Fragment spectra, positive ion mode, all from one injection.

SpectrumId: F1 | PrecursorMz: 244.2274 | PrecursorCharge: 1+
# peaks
m=56.9178 h=29
m=86.0601 h=77 "C4H8NO+"
m=100.0756 h=136 "C5H10NO+"
m=226.2169 h=1000 "C14H28NO+ (loss of H2O)"
m=227.2206 h=71
m=244.2267 h=457 "C14H30NO2+ (precursor)"
Result: Likely formula C14H29NO2 ([M+H]+, ion C14H30NO2+). Estimated probability 0.95. Observed at 267 s.

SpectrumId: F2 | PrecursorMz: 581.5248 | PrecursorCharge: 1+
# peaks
m=54.0114 h=55
m=173.9567 h=77
m=279.2794 h=162 "C18H35N2+"
m=280.2635 h=769 "C18H34NO+"
m=281.2953 h=305 "C18H37N2+"
m=282.2788 h=1000 "C18H36NO+"
m=299.3054 h=280 "C18H39N2O+"
m=535.5185 h=161 "C34H67N2O2+ (loss of CH2O2)"
Result: Best ion formula, uncertain: C35H69N2O4+. Estimated probability 0.72. Observed at 575 s.

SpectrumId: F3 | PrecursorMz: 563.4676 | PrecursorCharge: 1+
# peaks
m=57.0703 h=63 "C4H9+"
m=111.0440 h=22
m=153.0543 h=91 "C8H9O3+"
m=166.9256 h=20
m=181.0497 h=88 "C9H9O4+"
m=181.1201 h=24
m=191.1065 h=40 "C12H15O2+"
m=209.1173 h=1000 "C12H17O3+"
m=210.1209 h=37
m=237.1121 h=880 "C13H17O4+"
m=238.1156 h=83
m=293.1752 h=117 "C17H25O4+"
m=341.8571 h=20
m=421.3916 h=20
Result: The ion is C35H63O5+. Estimated probability 0.98. Observed at 619 s.

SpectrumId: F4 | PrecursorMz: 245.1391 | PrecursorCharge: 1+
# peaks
m=70.9014 h=131
m=87.0918 h=169 "C4H11N2+"
m=90.9768 h=191
m=121.0764 h=163 "C7H9N2+"
m=122.0709 h=184 "C6H8N3+"
m=123.0914 h=161 "C7H11N2+"
m=124.0870 h=193 "C6H10N3+"
m=125.0828 h=163 "C5H9N4+"
m=136.0864 h=175 "C7H10N3+"
m=145.0762 h=163 "C9H9N2+"
m=146.0706 h=209 "C8H8N3+ (loss of C5H9NO)"
m=160.0864 h=308 "C9H10N3+ (loss of C4H7NO)"
m=162.1024 h=673 "C9H12N3+ (loss of C4H5NO)"
m=163.0857 h=170 "C9H11N2O+ (loss of C4H6N2)"
m=163.0979 h=732 "C8H11N4+ (loss of C5H6O)"
m=186.1028 h=937 "C11H12N3+ (loss of C2H5NO)"
m=187.0981 h=1000 "C10H11N4+ (loss of C3H6O)"
m=187.1231 h=184 "C12H15N2+ (loss of CH2N2O)"
m=202.1348 h=223
m=203.1295 h=827 "C11H15N4+ (loss of C2H2O)"
m=204.0750 h=240
m=204.1098 h=226
m=204.1273 h=396
m=204.1504 h=185
m=228.1134 h=191 "C13H14N3O+ (loss of NH3)"
Result: C13H17N4O+ fits the precursor and fragments; [M+H]+ of C13H16N4O. Structure not assigned. Observed at 708 s.

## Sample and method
MS platform: Q Exactive
This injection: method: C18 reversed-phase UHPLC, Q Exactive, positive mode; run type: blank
Data set: SEED - Rat Cecum
